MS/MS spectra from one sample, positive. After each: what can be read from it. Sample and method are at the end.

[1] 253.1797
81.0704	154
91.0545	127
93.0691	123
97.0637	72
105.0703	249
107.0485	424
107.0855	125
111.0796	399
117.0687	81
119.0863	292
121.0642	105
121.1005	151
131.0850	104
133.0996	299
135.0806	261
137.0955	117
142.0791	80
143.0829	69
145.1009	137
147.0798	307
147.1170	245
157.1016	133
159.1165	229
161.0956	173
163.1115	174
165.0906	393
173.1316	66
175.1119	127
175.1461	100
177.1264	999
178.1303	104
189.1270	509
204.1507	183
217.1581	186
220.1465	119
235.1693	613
The ion is C15H25O3+. Retention time: 3.7 min.
Fragment ions: 81.0704 C6H9+ (loss of C9H16O3) | 91.0545 C7H7+ (loss of C8H18O3) | 93.0691 C7H9+ (loss of C8H16O3) | 97.0637 C6H9O+ (loss of C9H16O2) | 105.0703 C8H9+ (loss of C7H16O3) | 107.0485 C7H7O+ (loss of C8H18O2) | 107.0855 C8H11+ (loss of C7H14O3) | 111.0796 C7H11O+ (loss of C8H14O2) | 119.0863 C9H11+ (loss of C6H14O3) | 121.0642 C8H9O+ (loss of C7H16O2) | 121.1005 C9H13+ (loss of C6H12O3) | 131.0850 C10H11+ (loss of C5H14O3) | 135.0806 C9H11O+ (loss of C6H14O2) | 137.0955 C9H13O+ (loss of C6H12O2) | 147.1170 C11H15+ (loss of C4H10O3) | 157.1016 C12H13+ (loss of C3H12O3) | 159.1165 C12H15+ (loss of C3H10O3) | 163.1115 C11H15O+ (loss of C4H10O2) | 165.0906 C10H13O2+ (loss of C5H12O) | 173.1316 C13H17+ (loss of C2H8O3) | 175.1119 C12H15O+ (loss of C3H10O2) | 177.1264 C12H17O+ (loss of C3H8O2) | 189.1270 C13H17O+ (loss of C2H8O2) | 204.1507 C14H20O+• | 217.1581 C15H21O+ (loss of 2 H2O) | 235.1693 C15H23O2+ (loss of H2O)

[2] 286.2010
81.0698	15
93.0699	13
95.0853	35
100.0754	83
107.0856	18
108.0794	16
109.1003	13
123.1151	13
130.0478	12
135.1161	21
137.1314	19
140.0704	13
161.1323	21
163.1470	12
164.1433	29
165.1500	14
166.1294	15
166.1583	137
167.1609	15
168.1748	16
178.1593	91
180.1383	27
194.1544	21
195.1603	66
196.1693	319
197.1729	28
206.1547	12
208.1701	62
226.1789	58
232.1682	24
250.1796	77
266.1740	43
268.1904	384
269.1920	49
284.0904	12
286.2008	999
The ion is C15H28NO4+. Retention time: 3.4 min.
Fragment ions: 95.0853 C7H11+ (loss of C8H17NO4) | 100.0754 C5H10NO+ (loss of C10H18O3) | 107.0856 C8H11+ (loss of C7H17NO4) | 135.1161 C10H15+ (loss of C5H13NO4) | 137.1314 C10H17+ (loss of C5H11NO4) | 161.1323 C12H17+ (loss of C3H11NO4) | 164.1433 C11H18N+ (loss of C4H10O4) | 166.1583 C11H20N+ (loss of C4H8O4) | 168.1748 C11H22N+ (loss of C4H6O4) | 178.1593 C12H20N+ (loss of C3H8O4) | 180.1383 C11H18NO+ (loss of C4H10O3) | 194.1544 C12H20NO+ (loss of C3H8O3) | 196.1693 C12H22NO+ (loss of C3H6O3) | 208.1701 C13H22NO+ (loss of C2H6O3) | 226.1789 C13H24NO2+ (loss of C2H4O2) | 250.1796 C15H24NO2+ (loss of 2 H2O) | 268.1904 C15H26NO3+ (loss of H2O) | 286.2008 precursor

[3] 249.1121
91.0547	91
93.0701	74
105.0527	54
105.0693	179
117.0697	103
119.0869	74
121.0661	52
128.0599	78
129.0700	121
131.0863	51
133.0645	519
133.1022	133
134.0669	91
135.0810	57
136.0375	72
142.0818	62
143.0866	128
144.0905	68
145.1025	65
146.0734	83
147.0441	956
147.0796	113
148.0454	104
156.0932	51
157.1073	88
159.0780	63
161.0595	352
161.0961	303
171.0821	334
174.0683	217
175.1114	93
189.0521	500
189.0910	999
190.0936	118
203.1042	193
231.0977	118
The ion is C14H17O4+. Retention time: 3.5 min.
Fragment ions: 91.0547 C7H7+ (loss of C7H10O4) | 93.0701 C7H9+ (loss of C7H8O4) | 105.0693 C8H9+ (loss of C6H8O4) | 117.0697 C9H9+ (loss of C5H8O4) | 129.0700 C10H9+ (loss of C4H8O4) | 133.0645 C9H9O+ (loss of C5H8O3) | 135.0810 C9H11O+ (loss of C5H6O3) | 147.0441 C9H7O2+ (loss of C5H10O2) | 147.0796 C10H11O+ (loss of C4H6O3) | 161.0595 C10H9O2+ (loss of C4H8O2) | 161.0961 C11H13O+ (loss of C3H4O3) | 175.1114 C12H15O+ (loss of C2H2O3) | 189.0910 C12H13O2+ (loss of C2H4O2)
Candidates, with the chance of each: 3-(7-hydroxy-2,2-dimethylchromen-6-yl)propanoic acid, CC1(C)C=Cc2cc(CCC(=O)O)c(O)cc2O1 as [M+H]+: 0.11 | CC(C)(O)C1Cc2c(ccc(CCC(=O)O)c2O)O1 as [M+H-H2O]+: 0.03 | something else: 0.86

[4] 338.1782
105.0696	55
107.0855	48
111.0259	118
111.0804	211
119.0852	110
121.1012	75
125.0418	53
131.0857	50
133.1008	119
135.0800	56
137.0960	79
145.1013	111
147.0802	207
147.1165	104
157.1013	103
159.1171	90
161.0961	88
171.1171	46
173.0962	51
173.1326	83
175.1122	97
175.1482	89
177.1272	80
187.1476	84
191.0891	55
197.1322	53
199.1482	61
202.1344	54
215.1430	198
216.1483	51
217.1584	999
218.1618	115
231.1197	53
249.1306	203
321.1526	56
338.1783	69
The ion is C18H28NO3S+. Retention time: 3.6 min.
Fragment ions: 105.0696 C8H9+ | 107.0855 C8H11+ | 111.0259 C6H7S+ | 111.0804 C7H11O+ | 119.0852 C9H11+ | 121.1012 C9H13+ | 125.0418 C7H9S+ | 131.0857 C10H11+ | 133.1008 C10H13+ | 135.0800 C9H11O+ | 137.0960 C9H13O+ | 145.1013 C11H13+ (loss of C7H15NO3S) | 147.0802 C10H11O+ (loss of C8H17NO2S) | 147.1165 C11H15+ (loss of C7H13NO3S) | 157.1013 C12H13+ (loss of C6H15NO3S) | 159.1171 C12H15+ (loss of C6H13NO3S) | 161.0961 C11H13O+ (loss of C7H15NO2S) | 171.1171 C13H15+ (loss of C5H13NO3S) | 173.0962 C12H13O+ (loss of C6H15NO2S) | 173.1326 C13H17+ (loss of C5H11NO3S) | 175.1122 C12H15O+ (loss of C6H13NO2S) | 175.1482 C13H19+ (loss of C5H9NO3S) | 177.1272 C12H17O+ (loss of C6H11NO2S) | 187.1476 C14H19+ (loss of C4H9NO3S) | 191.0891 C12H15S+ (loss of C6H13NO3) | 197.1322 C15H17+ (loss of C3H11NO3S) | 199.1482 C15H19+ (loss of C3H9NO3S) | 215.1430 C15H19O+ (loss of C3H9NO2S) | 217.1584 C15H21O+ (loss of C3H7NO2S) | 231.1197 C15H19S+ (loss of C3H9NO3) | 249.1306 C15H21OS+ (loss of C3H7NO2) | 321.1526 C18H25O3S+ (loss of NH3) | 338.1783 precursor

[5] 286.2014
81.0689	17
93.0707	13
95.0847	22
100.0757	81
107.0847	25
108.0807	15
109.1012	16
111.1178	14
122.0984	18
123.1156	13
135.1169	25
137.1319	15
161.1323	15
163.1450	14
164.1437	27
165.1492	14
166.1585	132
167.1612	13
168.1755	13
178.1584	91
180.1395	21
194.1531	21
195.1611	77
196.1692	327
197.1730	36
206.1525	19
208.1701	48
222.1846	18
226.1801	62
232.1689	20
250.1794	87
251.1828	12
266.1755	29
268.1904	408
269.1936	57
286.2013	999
The ion is C15H28NO4+. Retention time: 3.4 min.
Fragment ions: 81.0689 C6H9+ | 95.0847 C7H11+ (loss of C8H17NO4) | 100.0757 C5H10NO+ (loss of C10H18O3) | 107.0847 C8H11+ (loss of C7H17NO4) | 135.1169 C10H15+ (loss of C5H13NO4) | 164.1437 C11H18N+ (loss of C4H10O4) | 166.1585 C11H20N+ (loss of C4H8O4) | 178.1584 C12H20N+ (loss of C3H8O4) | 194.1531 C12H20NO+ (loss of C3H8O3) | 196.1692 C12H22NO+ (loss of C3H6O3) | 208.1701 C13H22NO+ (loss of C2H6O3) | 222.1846 C14H24NO+ (loss of CH2O2 + H2O) | 226.1801 C13H24NO2+ (loss of C2H4O2) | 232.1689 C15H22NO+ (loss of 3 H2O) | 250.1794 C15H24NO2+ (loss of 2 H2O) | 268.1904 C15H26NO3+ (loss of H2O) | 286.2013 precursor

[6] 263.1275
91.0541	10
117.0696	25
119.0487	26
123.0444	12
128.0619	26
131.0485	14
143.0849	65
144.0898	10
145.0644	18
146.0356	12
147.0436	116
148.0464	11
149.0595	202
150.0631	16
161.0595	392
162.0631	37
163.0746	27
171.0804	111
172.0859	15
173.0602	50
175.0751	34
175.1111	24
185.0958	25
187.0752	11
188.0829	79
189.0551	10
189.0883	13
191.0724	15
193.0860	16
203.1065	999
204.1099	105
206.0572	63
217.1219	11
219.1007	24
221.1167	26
The ion is C15H19O4+. Retention time: 3.7 min.
Fragment ions: 143.0849 C11H11+ (loss of C4H8O4) | 147.0436 C9H7O2+ (loss of C6H12O2) | 149.0595 C9H9O2+ (loss of C6H10O2) | 161.0595 C10H9O2+ (loss of C5H10O2) | 171.0804 C12H11O+ (loss of C3H8O3) | 173.0602 C11H9O2+ (loss of C4H10O2) | 203.1065 C13H15O2+ (loss of C2H4O2)

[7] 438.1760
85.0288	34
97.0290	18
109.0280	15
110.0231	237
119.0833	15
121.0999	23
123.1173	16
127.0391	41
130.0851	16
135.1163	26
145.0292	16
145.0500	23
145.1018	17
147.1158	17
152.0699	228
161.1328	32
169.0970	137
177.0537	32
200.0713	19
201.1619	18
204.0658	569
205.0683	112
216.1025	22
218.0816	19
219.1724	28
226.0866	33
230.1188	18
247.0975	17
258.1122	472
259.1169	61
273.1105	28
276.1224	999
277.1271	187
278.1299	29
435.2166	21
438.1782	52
Ion C21H28NO9+, likely [M+H]+ of C21H27NO9; structure open. Likely class: Quinolines and derivatives. Retention time: 3.6 min.
Fragment ions: 110.0231 C5H4NO2+ | 127.0391 C6H7O3+ | 152.0699 C8H10NO2+ | 204.0658 C11H10NO3+ | 258.1122 C15H16NO3+ (loss of C6H12O6) | 276.1224 C15H18NO4+ (loss of C6H10O5) | 438.1782 precursor

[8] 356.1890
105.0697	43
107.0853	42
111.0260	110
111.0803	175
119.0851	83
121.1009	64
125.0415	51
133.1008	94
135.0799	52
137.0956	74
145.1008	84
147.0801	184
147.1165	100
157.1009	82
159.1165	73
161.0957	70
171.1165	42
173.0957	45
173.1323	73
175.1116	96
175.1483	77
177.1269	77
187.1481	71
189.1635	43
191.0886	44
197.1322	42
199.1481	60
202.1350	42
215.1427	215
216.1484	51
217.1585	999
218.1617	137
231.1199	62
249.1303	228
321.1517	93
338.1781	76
The ion is C18H30NO4S+. Retention time: 3.6 min.
Fragment ions: 105.0697 C8H9+ | 107.0853 C8H11+ | 111.0260 C6H7S+ | 111.0803 C7H11O+ | 119.0851 C9H11+ | 121.1009 C9H13+ | 125.0415 C7H9S+ | 133.1008 C10H13+ | 135.0799 C9H11O+ | 137.0956 C9H13O+ | 145.1008 C11H13+ | 147.0801 C10H11O+ | 147.1165 C11H15+ | 157.1009 C12H13+ (loss of C6H17NO4S) | 159.1165 C12H15+ (loss of C6H15NO4S) | 161.0957 C11H13O+ (loss of C7H17NO3S) | 171.1165 C13H15+ (loss of C5H15NO4S) | 173.0957 C12H13O+ (loss of C6H17NO3S) | 173.1323 C13H17+ (loss of C5H13NO4S) | 175.1116 C12H15O+ (loss of C6H15NO3S) | 175.1483 C13H19+ (loss of C5H11NO4S) | 177.1269 C12H17O+ (loss of C6H13NO3S) | 187.1481 C14H19+ (loss of C4H11NO4S) | 189.1635 C14H21+ (loss of C4H9NO4S) | 191.0886 C12H15S+ (loss of C6H15NO4) | 197.1322 C15H17+ (loss of C3H13NO4S) | 199.1481 C15H19+ (loss of C3H11NO4S) | 215.1427 C15H19O+ (loss of C3H11NO3S) | 217.1585 C15H21O+ (loss of C3H9NO3S) | 231.1199 C15H19S+ (loss of C3H11NO4) | 249.1303 C15H21OS+ (loss of C3H9NO3) | 321.1517 C18H25O3S+ (loss of H2O + NH3) | 338.1781 C18H28NO3S+ (loss of H2O)

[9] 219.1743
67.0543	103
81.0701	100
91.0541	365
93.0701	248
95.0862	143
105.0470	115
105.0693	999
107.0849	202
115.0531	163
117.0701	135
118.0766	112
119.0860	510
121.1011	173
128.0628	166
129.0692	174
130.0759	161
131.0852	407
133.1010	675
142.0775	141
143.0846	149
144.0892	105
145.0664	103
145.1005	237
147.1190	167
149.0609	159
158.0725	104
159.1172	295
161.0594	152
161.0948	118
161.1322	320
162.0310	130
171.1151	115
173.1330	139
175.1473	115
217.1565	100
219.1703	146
The ion is C15H23O+. Retention time: 3.7 min.
Fragment ions: 67.0543 C5H7+ (loss of C10H16O) | 81.0701 C6H9+ (loss of C9H14O) | 91.0541 C7H7+ (loss of C8H16O) | 93.0701 C7H9+ (loss of C8H14O) | 95.0862 C7H11+ (loss of C8H12O) | 105.0693 C8H9+ (loss of C7H14O) | 107.0849 C8H11+ (loss of C7H12O) | 115.0531 C9H7+ (loss of C6H16O) | 117.0701 C9H9+ (loss of C6H14O) | 118.0766 C9H10+• | 119.0860 C9H11+ (loss of C6H12O) | 121.1011 C9H13+ (loss of C6H10O) | 131.0852 C10H11+ (loss of C5H12O) | 133.1010 C10H13+ (loss of C5H10O) | 145.1005 C11H13+ (loss of C4H10O) | 159.1172 C12H15+ (loss of C3H8O) | 161.1322 C12H17+ (loss of C3H6O) | 173.1330 C13H17+ (loss of C2H6O) | 175.1473 C13H19+ (loss of C2H4O)

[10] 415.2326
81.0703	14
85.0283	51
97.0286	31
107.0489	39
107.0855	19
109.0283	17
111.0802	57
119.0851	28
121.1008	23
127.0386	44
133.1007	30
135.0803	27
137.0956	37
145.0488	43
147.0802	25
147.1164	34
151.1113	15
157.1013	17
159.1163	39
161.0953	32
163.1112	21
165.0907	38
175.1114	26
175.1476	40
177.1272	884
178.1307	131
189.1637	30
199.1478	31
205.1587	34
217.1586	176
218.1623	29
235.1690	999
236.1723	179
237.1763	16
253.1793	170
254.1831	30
Level 3: related to the [M+H]+ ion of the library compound, CC(=O)CCC1=C(C)C(OC2OC(CO)C(O)C(O)C2O)C(O)CC1(C)C, with +C2H2 (+26.0157 Da). (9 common, 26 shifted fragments) Likely C21H34O8, observed as [M+H]+. The formula is firmer than the structure. Retention time: 3.7 min.
Fragment ions: 81.0703 C6H9+ | 85.0283 C4H5O2+ | 97.0286 C5H5O2+ | 107.0855 C8H11+ | 109.0283 C6H5O2+ | 111.0802 C7H11O+ | 119.0851 C9H11+ | 121.1008 C9H13+ | 127.0386 C6H7O3+ | 133.1007 C10H13+ | 135.0803 C9H11O+ | 137.0956 C9H13O+ | 147.0802 C10H11O+ | 147.1164 C11H15+ | 151.1113 C10H15O+ | 157.1013 C12H13+ | 159.1163 C12H15+ | 161.0953 C11H13O+ | 163.1112 C11H15O+ | 165.0907 C10H13O2+ | 175.1114 C12H15O+ | 175.1476 C13H19+ | 177.1272 C12H17O+ | 189.1637 C14H21+ | 199.1478 C15H19+ | 217.1586 C15H21O+ (loss of C6H14O7) | 235.1690 C15H23O2+ (loss of C6H12O6) | 253.1793 C15H25O3+ (loss of C6H10O5)

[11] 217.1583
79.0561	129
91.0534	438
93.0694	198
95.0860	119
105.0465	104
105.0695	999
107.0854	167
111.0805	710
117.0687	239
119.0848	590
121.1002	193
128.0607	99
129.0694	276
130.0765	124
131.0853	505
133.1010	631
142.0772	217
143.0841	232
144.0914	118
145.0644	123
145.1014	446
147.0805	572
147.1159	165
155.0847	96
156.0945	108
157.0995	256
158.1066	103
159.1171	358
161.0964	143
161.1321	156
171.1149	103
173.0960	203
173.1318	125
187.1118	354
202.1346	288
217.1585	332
The ion is C15H21O+. Retention time: 3.6 min.
Fragment ions: 91.0534 C7H7+ (loss of C8H14O) | 93.0694 C7H9+ (loss of C8H12O) | 95.0860 C7H11+ (loss of C8H10O) | 105.0695 C8H9+ (loss of C7H12O) | 107.0854 C8H11+ (loss of C7H10O) | 111.0805 C7H11O+ (loss of C8H10) | 119.0848 C9H11+ (loss of C6H10O) | 121.1002 C9H13+ (loss of C6H8O) | 129.0694 C10H9+ (loss of C5H12O) | 131.0853 C10H11+ (loss of C5H10O) | 133.1010 C10H13+ (loss of C5H8O) | 142.0772 C11H10+• | 145.0644 C10H9O+ (loss of C5H12) | 145.1014 C11H13+ (loss of C4H8O) | 147.0805 C10H11O+ (loss of C5H10) | 147.1159 C11H15+ (loss of C4H6O) | 155.0847 C12H11+ (loss of C3H10O) | 159.1171 C12H15+ (loss of C3H6O) | 161.0964 C11H13O+ (loss of C4H8) | 161.1321 C12H17+ (loss of C3H4O) | 173.0960 C12H13O+ (loss of C3H8) | 173.1318 C13H17+ (loss of C2H4O) | 187.1118 C13H15O+ (loss of C2H6) | 202.1346 C14H18O+• | 217.1585 precursor

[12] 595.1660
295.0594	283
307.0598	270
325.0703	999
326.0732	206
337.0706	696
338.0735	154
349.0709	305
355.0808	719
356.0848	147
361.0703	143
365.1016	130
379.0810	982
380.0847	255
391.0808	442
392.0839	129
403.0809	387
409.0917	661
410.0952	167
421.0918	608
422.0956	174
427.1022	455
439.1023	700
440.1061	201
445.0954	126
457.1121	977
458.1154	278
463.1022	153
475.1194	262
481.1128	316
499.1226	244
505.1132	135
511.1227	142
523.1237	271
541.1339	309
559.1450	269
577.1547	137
Neutral formula C27H30O15 ([M+H]+); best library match Vicenin 2, SMILES O=c1cc(-c2ccc(O)cc2)oc2c(C3OC(CO)C(O)C(O)C3O)c(O)c(C3OC(CO)C(O)C(O)C3O)c(O)c12. Ambiguous: 5,7-dihydroxy-3-(4-hydroxyphenyl)-6,8-bis[3,4,5-trihydroxy-6-(hydroxymethyl)oxan-2-yl]chromen-4-one (O=c1c(-c2ccc(O)cc2)coc2c(C3OC(CO)C(O)C(O)C3O)c(O)c(C3OC(CO)C(O)C(O)C3O)c(O)c12) fits too. Class: Phenylpropanoids and polyketides / Flavonoids. Retention time: 3.3 min.
Fragment ions: 295.0594 C17H11O5+ | 307.0598 C18H11O5+ | 325.0703 C18H13O6+ | 337.0706 C19H13O6+ | 355.0808 C19H15O7+ | 365.1016 C21H17O6+ | 427.1022 C22H19O9+ (loss of C5H12O6) | 457.1121 C23H21O10+ (loss of C4H10O5) | 463.1022 C25H19O9+ (loss of C2H12O6) | 481.1128 C25H21O10+ (loss of C2H10O5) | 499.1226 C25H23O11+ (loss of C2H8O4) | 511.1227 C26H23O11+ (loss of CH8O4) | 523.1237 C27H23O11+ (loss of H8O4) | 541.1339 C27H25O12+ (loss of 3 H2O) | 559.1450 C27H27O13+ (loss of 2 H2O) | 577.1547 C27H29O14+ (loss of H2O)

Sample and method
Source given for the study: food metagenome
Mass spectrometer: maXis
Study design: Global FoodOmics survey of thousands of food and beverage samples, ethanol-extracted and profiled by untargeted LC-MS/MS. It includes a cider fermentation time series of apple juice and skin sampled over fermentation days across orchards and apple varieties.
Extract: ethanol-water
Material: food
Method: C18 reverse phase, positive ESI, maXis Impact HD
Title: GFOP - Food - Plate1-26;28
